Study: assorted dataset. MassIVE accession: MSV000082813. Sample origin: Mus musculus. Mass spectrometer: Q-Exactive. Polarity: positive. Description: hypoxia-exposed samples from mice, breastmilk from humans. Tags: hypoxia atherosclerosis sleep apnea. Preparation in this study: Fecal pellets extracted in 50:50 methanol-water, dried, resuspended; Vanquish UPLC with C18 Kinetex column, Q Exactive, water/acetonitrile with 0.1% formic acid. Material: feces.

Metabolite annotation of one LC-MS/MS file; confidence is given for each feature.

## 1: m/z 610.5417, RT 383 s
67.055:516[C5H7+] 69.070:434[C5H9+] 81.070:999[C6H9+] 83.086:499[C6H11+] 95.086:923[C7H11+] 97.101:550[C7H13+] 109.102:699[C8H13+] 111.117:288[C8H15+] 121.102:548 123.117:397[C9H15+] 135.117:425[C10H15+] 147.117:276[C11H15+] 149.133:280[C11H17+] 161.133:303[C12H17+] 163.148:268[C12H19+] 245.227:356[C18H29+] 263.237:731[C18H31O+] 279.233:288[C18H31O2+] 281.248:391[C18H33O2+] 282.279:636[C18H36NO+] 310.311:651[C20H40NO+] 543.481:281
Call: The ion is C37H72NO5+. Another ion of the same compound would help confirm this.

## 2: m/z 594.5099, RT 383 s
67.055:617[C5H7+] 69.070:340[C5H9+] 79.054:193[C6H7+] 81.070:999[C6H9+] 83.086:295[C6H11+] 93.070:327[C7H9+] 95.086:968[C7H11+] 97.101:211[C7H13+] 105.070:170[C8H9+] 107.086:259[C8H11+] 109.102:528[C8H13+] 119.086:165[C9H11+] 121.102:391 123.117:308[C9H15+] 133.102:227[C10H13+] 135.117:297[C10H15+] 147.117:244[C11H15+] 149.133:208[C11H17+] 161.133:221[C12H17+] 261.222:279[C18H29O+] 263.237:170[C18H31O+] 279.232:394[C18H31O2+]
Call: Likely formula C36H64O5 ([M+NH4]+, ion C36H68NO5+).

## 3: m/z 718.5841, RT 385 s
57.070:93[C4H9+] 60.045:999[C2H6NO+] 71.086:93[C5H11+] 81.070:113[C6H9+] 83.086:75[C6H11+] 95.086:162[C7H11+] 109.102:67[C8H13+] 252.269:64[C17H34N+] 256.264:175[C16H34NO+] 264.269:417[C18H34N+] 265.253:118[C18H33O+] 265.273:76 282.280:510[C18H36NO+] 283.283:124 300.290:405[C18H38NO2+] 301.294:81 318.301:156[C18H40NO3+] 520.512:112[C34H66NO2+] 538.522:715[C34H68NO3+] 539.525:286 556.531:278[C34H70NO4+] 557.533:126
Call: Likely formula C40H79NO9 ([M+H]+, ion C40H80NO9+). Likely class: Fatty Acyls.

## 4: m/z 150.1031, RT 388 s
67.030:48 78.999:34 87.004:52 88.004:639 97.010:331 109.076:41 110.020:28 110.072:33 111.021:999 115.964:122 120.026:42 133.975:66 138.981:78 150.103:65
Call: Unknown.

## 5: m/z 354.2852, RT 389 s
55.055:47[C4H7+] 57.070:64[C4H9+] 59.050:166[C3H7O+] 69.070:25 81.070:24 83.086:48[C6H11+] 87.044:114[C4H7O2+] 95.086:50[C7H11+] 103.076:999[C5H11O2+] 104.079:88 109.102:26 119.071:26
Call: Likely formula C17H36O6 ([M+NH4]+, ion C17H40NO6+). Likely class: Organooxygen compounds.
Chance of each structure for C17H36O6 [M+NH4]+: CCCCOCCOCCOCOCCOCCOCCCC (0.42); none of these (0.58)

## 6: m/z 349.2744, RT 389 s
69.070:38[C5H9+] 71.049:16 71.086:53[C5H11+] 81.070:43[C6H9+] 89.060:56 93.070:29[C7H9+] 95.086:72[C7H11+] 107.086:41[C8H11+] 109.065:53[C7H9O+] 109.102:35[C8H13+] 119.086:26[C9H11+] 121.102:52 123.081:288[C8H11O+] 147.117:28[C11H15+] 151.097:31 151.112:35[C10H15O+] 179.144:621[C12H19O+] 180.147:91 193.160:30[C13H21O+] 293.212:163[C18H29O3+ (loss of C4H8)] 331.265:52[C22H35O2+ (loss of H2O)] 349.274:999[C22H37O3+ precursor]
Call: The ion is C22H37O3+.

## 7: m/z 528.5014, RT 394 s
55.055:115[C4H7+] 57.070:153[C4H9+] 60.045:599[C2H6NO+] 67.055:229[C5H7+] 69.070:196[C5H9+] 70.066:128[C4H8N+] 81.070:328[C6H9+] 83.086:211[C6H11+] 95.086:343[C7H11+] 97.101:176[C7H13+] 109.102:233[C8H13+] 238.253:451[C16H32N+] 254.248:122[C16H32NO+] 256.264:574[C16H34NO+] 266.285:91[C18H36N+] 284.296:144[C18H38NO+] 298.275:111[C18H36NO2+] 492.479:247[C32H62NO2+ (loss of 2 H2O)] 493.483:94 510.491:999[C32H64NO3+ (loss of H2O)] 511.495:354 528.501:121[C32H66NO4+ precursor]
Call: Likely formula C32H65NO4 ([M+H]+, ion C32H66NO4+). Likely class: Sphingolipids.

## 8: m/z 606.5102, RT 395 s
67.055:559[C5H7+] 69.070:277[C5H9+] 79.055:216[C6H7+] 81.070:874[C6H9+] 83.086:230[C6H11+] 93.070:447[C7H9+] 95.086:999[C7H11+] 107.086:452[C8H11+] 109.102:594[C8H13+] 121.102:528 123.117:241[C9H15+] 131.086:187[C10H11+] 133.102:228[C10H13+] 135.117:418[C10H15+] 145.102:189[C11H13+] 147.117:281[C11H15+] 149.133:278[C11H17+] 159.117:209[C12H15+] 161.133:220[C12H17+] 173.133:231[C13H17+] 261.222:501[C18H29O+] 279.232:193[C18H31O2+]
Call: Likely formula C37H64O5 ([M+NH4]+, ion C37H68NO5+).

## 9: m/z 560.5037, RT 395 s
67.055:74[C5H7+] 79.055:38 81.070:75[C6H9+] 82.065:57[C5H8N+] 93.070:62[C7H9+] 94.065:91[C6H8N+] 95.086:62[C7H11+] 96.081:37 107.086:43[C8H11+] 119.086:44[C9H11+] 121.102:48 133.102:38 135.117:45[C10H15+] 250.253:73[C17H32N+] 252.269:57[C17H34N+] 262.253:999[C18H32N+] 263.257:230 264.269:760[C18H34N+] 265.272:140 280.264:134[C18H34NO+] 282.280:77[C18H36NO+] 542.497:60[C36H64NO2+ (loss of H2O)]
Call: Likely formula C36H65NO3 ([M+H]+, ion C36H66NO3+).

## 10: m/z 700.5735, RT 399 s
59.050:53[C3H7O+] 81.070:21 82.065:24 95.086:26 252.269:101[C17H34N+] 256.264:20 264.269:999[C18H34N+] 265.273:215 282.280:90[C18H36NO+] 502.500:27 520.512:65[C34H66NO2+] 521.515:42
Call: Lipid: HexCer 18:1;O2/16:0 (C40H77NO8, [M+H]+).

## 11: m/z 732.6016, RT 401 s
55.055:102[C4H7+] 59.050:360[C3H7O+] 60.045:442[C2H6NO+] 67.055:129[C5H7+] 69.070:145[C5H9+] 81.070:231[C6H9+] 83.086:185[C6H11+] 95.086:235[C7H11+] 97.101:211[C7H13+] 109.102:117[C8H13+] 254.285:128[C17H36N+] 266.285:392[C18H36N+] 268.264:144[C17H34NO+] 282.280:169[C18H36NO+] 284.295:620[C18H38NO+] 285.299:90 534.527:256[C35H68NO2+] 552.537:999[C35H70NO3+] 553.541:532 554.511:129 570.547:479[C35H72NO4+] 571.550:217
Call: [M+H]+ of HexCer 35:0;O3, C41H81NO9.

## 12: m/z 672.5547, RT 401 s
57.034:143[C3H5O+] 57.070:251[C4H9+] 59.050:999[C3H7O+] 60.045:275[C2H6NO+] 69.070:257[C5H9+] 81.070:281[C6H9+] 83.086:115[C6H11+] 87.044:309[C4H7O2+] 89.060:247 95.086:245[C7H11+] 106.050:655[C3H8NO3+] 117.092:238[C6H13O2+] 121.102:104 135.118:213[C10H15+] 145.061:937[C5H9N2O3+] 237.222:908[C16H29O+] 266.249:312[C17H32NO+] 294.243:951[C18H32NO2+] 312.254:309[C18H34NO3+] 330.265:110[C18H36NO4+] 381.276:290 399.286:290[C21H39N2O5+]
Call: Likely formula C37H70N2O7 ([M+NH4]+, ion C37H74N3O7+). Likely class: Carboxylic acids and derivatives.
Chance of each structure for C37H70N2O7 [M+NH4]+: CCCCCCCCCCCCCCCC(=O)OC(CCCCCCCC)CCCCCCC(=O)NCC(=O)NC(CO)C(=O)O (0.05); CC(C)CCCCCCCCCCCCC(=O)OC(CCCCCCCCCCC(C)C)CC(=O)NCC(=O)NC(CO)C(=O)O (in silico) (0.05); CCCCCCCCCCCCCCCC(=O)OC(CCCCCCCCCCCCC)CC(=O)NCC(=O)NC(CO)C(=O)O (in silico) (0.04); none of these (0.86)

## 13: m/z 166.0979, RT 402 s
82.053:31 83.061:45[C4H7N2+ (loss of C4H5NO)] 84.045:35 120.081:231 121.085:23 124.088:999[C6H10N3+ (loss of C2H2O)] 125.072:141[C6H9N2O+ (loss of C2H3N)] 125.083:589 125.090:157 125.973:25 126.022:21 126.056:26 126.067:182[C5H8N3O+ (loss of C3H4)] 127.051:21 149.071:158[C8H9N2O+ (loss of NH3)] 150.067:75[C7H8N3O+ (loss of CH4)] 150.103:28 166.098:232[C8H12N3O+ precursor]
Call: The ion is C8H12N3O+.

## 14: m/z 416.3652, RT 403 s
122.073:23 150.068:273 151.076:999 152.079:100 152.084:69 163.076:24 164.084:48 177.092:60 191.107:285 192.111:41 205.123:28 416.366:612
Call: No confident match or formula.

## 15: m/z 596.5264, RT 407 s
67.055:485[C5H7+] 69.070:481[C5H9+] 81.070:999[C6H9+] 83.086:439[C6H11+] 93.070:260[C7H9+] 95.086:970[C7H11+] 97.101:323[C7H13+] 107.086:264[C8H11+] 109.102:611[C8H13+] 121.102:589 123.117:334[C9H15+] 135.117:421[C10H15+] 149.133:212[C11H17+] 161.133:201[C12H17+] 261.222:347[C18H29O+] 265.253:281[C18H33O+] 279.232:528[C18H31O2+] 281.296:279 282.280:787[C18H36NO+] 309.327:225 310.311:699[C20H40NO+] 311.315:198
Call: The ion is C36H70NO5+.

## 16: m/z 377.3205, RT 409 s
57.070:111[C4H9+] 69.070:270[C5H9+] 71.086:73[C5H11+] 81.070:92[C6H9+] 83.086:83[C6H11+] 89.060:109 93.070:65[C7H9+] 95.086:36[C7H11+] 107.086:84[C8H11+] 109.102:41[C8H13+] 121.102:80 149.133:109[C11H17+] 151.097:125 157.101:579[C12H13+] 158.105:100 159.117:466[C12H15+] 160.120:33 171.117:141[C13H15+] 173.133:39[C13H17+] 197.133:40[C15H17+] 253.195:81[C19H25+] 377.321:999[C28H41+ precursor]
Call: The ion is C28H41+.
Chance of each structure for C28H44O2 [M+H-2H2O]+: CC1=C(C=CC2=CCCC3(C)C2CCC3C(C)C=CC(C)C(C)C)CC(O)CC1O (0.06); CC(C)C(C)C=CC(C)C1CCC2C3=C(CCC21C)C1(C)CCC(O)CC1(O)C=C3 (in silico) (0.05); none of these (0.89)

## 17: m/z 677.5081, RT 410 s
59.050:108[C3H7O+] 81.070:28[C6H9+] 95.086:14 110.022:33[C3H5NNaO2+] 128.032:391[C3H7NNaO3+] 153.201:18 158.006:16[C3H5NNaO5+] 271.755:14 282.279:22 334.059:16 348.251:132[C19H35NNaO3+] 349.255:28 417.273:72[C22H38N2NaO4+] 435.283:272[C22H40N2NaO5+] 436.287:28 509.679:19 531.631:21 585.012:16 590.476:165[C34H65NNaO5+ (loss of C3H5NO2)] 591.480:66 659.496:24 677.509:999[C37H70N2NaO7+ precursor]
Call: Likely formula C37H70N2O7 ([M+Na]+, ion C37H70N2NaO7+). Likely class: Carboxylic acids and derivatives.
Chance of each structure for C37H70N2O7 [M+Na]+: CC(C)CCCCCCCCCCCC(=O)OC(CCCCCCCCCCCC(C)C)CC(=O)NCC(=O)NC(CO)C(=O)O (0.44); NAGlySer 15:0/17:0, CCCCCCCCCCCCCCC(=O)OC(CCCCCCCC)CCCCCCCC(=O)NCC(=O)NC(CO)C(=O)O (0.16); CCCC(C)CCCCCCCCCC(CC(=O)NCC(=O)NC(CO)C(=O)O)OC(=O)CCCCCCCCCCCC(C)C (0.05); none of these (0.35)

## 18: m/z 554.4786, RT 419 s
57.070:83[C4H9+] 67.055:88[C5H7+] 69.070:142[C5H9+] 71.086:67[C5H11+] 76.040:999[C2H6NO2+] 81.070:162[C6H9+] 83.086:164[C6H11+] 95.086:161[C7H11+] 97.101:159[C7H13+] 107.086:66[C8H11+] 109.102:106[C8H13+] 121.102:157 135.117:137[C10H15+] 219.211:85[C16H27+] 237.222:213[C16H29O+] 270.280:113[C17H36NO+] 280.264:104[C18H34NO+] 282.280:277[C18H36NO+] 312.254:467[C18H34NO3+] 313.257:89 330.265:130[C18H36NO4+] 538.522:188
Call: The ion is C33H64NO5+. Likely class: Carboxylic acids and derivatives.

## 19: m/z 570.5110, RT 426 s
57.070:266[C4H9+] 67.055:424[C5H7+] 69.070:404[C5H9+] 71.086:175[C5H11+] 81.070:969[C6H9+] 83.086:415[C6H11+] 93.070:157[C7H9+] 95.086:999[C7H11+] 97.101:296[C7H13+] 109.102:618[C8H13+] 111.117:190[C8H15+] 121.102:313 123.117:441[C9H15+] 135.117:165[C10H15+] 137.133:181[C10H17+] 173.117:157[C9H17O3+] 243.211:204[C18H27+] 261.222:402[C18H29O+] 279.232:624[C18H31O2+] 282.280:461[C18H36NO+] 283.283:462 297.243:328[C18H33O3+]
Call: The ion is C34H68NO5+. Likely class: Fatty Acyls.

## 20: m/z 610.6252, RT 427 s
67.055:32 81.070:60[C6H9+] 83.086:30 95.086:66[C7H11+] 97.101:33 109.102:33 281.296:315[C18H37N2+] 282.280:999[C18H36NO+] 283.283:227 299.306:234[C18H39N2O+] 300.310:42 308.295:97[C20H38NO+] 309.299:39 309.327:305[C20H41N2+] 310.311:813[C20H40NO+] 311.314:182 324.290:28 327.337:213[C20H43N2O+] 328.341:36 565.567:235[C36H73N2O2+ (loss of C2H7N)] 566.572:85
Call: The ion is C38H80N3O2+. Another ion of the same compound would help confirm this.

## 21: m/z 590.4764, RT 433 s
67.055:37[C5H7+] 69.070:20[C5H9+] 81.070:81[C6H9+] 93.070:24[C7H9+] 95.086:71[C7H11+] 98.021:21[C2H5NNaO2+] 105.070:17[C8H9+] 109.102:23[C8H13+] 121.102:30 135.118:17[C10H15+] 144.819:17 194.783:17 280.264:28[C18H34NO+] 296.703:20 306.280:79[C20H36NO+] 308.296:31[C20H38NO+] 348.251:102[C19H35NNaO3+] 349.256:20 431.034:16 499.435:17 530.401:20 590.476:999[C34H65NNaO5+ precursor]
Call: Likely formula C34H65NO5 ([M+Na]+, ion C34H65NNaO5+). Likely class: Carboxylic acids and derivatives. Another ion of the same compound would help confirm this.

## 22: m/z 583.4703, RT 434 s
57.034:251[C3H5O+] 59.050:999[C3H7O+] 60.045:184 69.070:82[C5H9+] 81.070:102[C6H9+] 87.044:172[C4H7O2+] 95.086:91[C7H11+] 97.101:62[C7H13+] 99.081:97[C6H11O+] 108.086:62 115.076:191[C6H11O2+] 117.091:214[C6H13O2+] 121.101:61 145.086:89[C7H13O3+] 175.134:178[C9H19O3+] 233.175:91[C12H25O4+] 264.269:76 281.296:146 282.280:361 283.283:118 299.307:74 583.470:932[C36H64NaO4+ precursor]
Call: The ion is C36H64NaO4+. Another ion of the same compound would help confirm this.

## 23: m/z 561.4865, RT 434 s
55.055:262[C4H7+] 67.055:690[C5H7+] 69.070:345[C5H9+] 79.055:195[C6H7+] 81.070:999[C6H9+] 83.086:355[C6H11+] 93.070:316[C7H9+] 95.086:942[C7H11+] 97.101:295[C7H13+] 107.086:270[C8H11+] 109.102:479[C8H13+] 119.086:214[C9H11+] 121.102:486 123.117:246[C9H15+] 135.117:223[C10H15+] 147.117:222[C11H15+] 245.227:201[C18H29+] 262.253:248 263.237:279[C18H31O+] 264.269:859 280.264:197 282.279:249
Call: The ion is C36H65O4+.
Chance of each structure for C36H66O5 [M+H-H2O]+: CCCCCCC(O)CC=CCCCCCCCC(=O)OC(=O)CCCCCCCC=CCC(O)CCCCCC (0.04); CCCCCC=CCC(CCCCCCCCC(=O)O)OC(CC=CCCCCC)CCCCCCCCC(=O)O (0.04); CCCCCCC(CC=CCCCCCCCC(=O)O)OC(CC=CCCCCCCCC(=O)O)CCCCCC (0.04); CCCCCCC(O)CC=CCCCCCCCC(=O)OC(CC=CCCCCCCCC(=O)O)CCCCCC (0.03); none of these (0.85)

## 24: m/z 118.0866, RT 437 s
55.055:189[C4H7+ (loss of CH5NO2)] 56.050:128[C3H6N+ (loss of C2H6O2)] 58.066:63[C3H8N+ (loss of C2H4O2)] 59.050:35[C3H7O+ (loss of C2H5NO)] 59.061:61 59.074:59 72.045:14 72.081:358[C4H10N+ (loss of CH2O2)] 73.084:17 74.060:17[C3H8NO+ (loss of C2H4O)] 75.056:109 76.040:35[C2H6NO2+ (loss of C3H6)] 76.051:41 82.065:12 83.049:61[C5H7O+ (loss of H2O + NH3)] 87.055:18 96.045:13 100.076:128[C5H10NO+ (loss of H2O)] 101.060:366[C5H9O2+ (loss of NH3)] 102.063:16 118.087:999[C5H12NO2+ precursor]
Call: The ion is C5H12NO2+. Likely class: Fatty Acyls.

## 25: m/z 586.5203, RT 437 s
62.061:383[C2H8NO+] 67.055:29 69.070:26 81.070:40 95.086:38 98.060:33 109.102:25 306.280:999[C20H36NO+] 307.283:214 324.290:188[C20H38NO2+] 325.294:41
Call: Likely formula C38H67NO3 ([M+H]+, ion C38H68NO3+). Likely class: Fatty Acyls.
Chance of each structure for C38H67NO3 [M+H]+: CCCCCC=CCC=CCCCCCCCC(=O)NCCOC(=O)CCCCCCCC=CCC=CCCCCC (in silico) (0.17); CCCCCC=CCC=CCCCCCCCC(=O)N(CCO)C(=O)CCCCCCCC=CCC=CCCCCC (0.14); none of these (0.69)
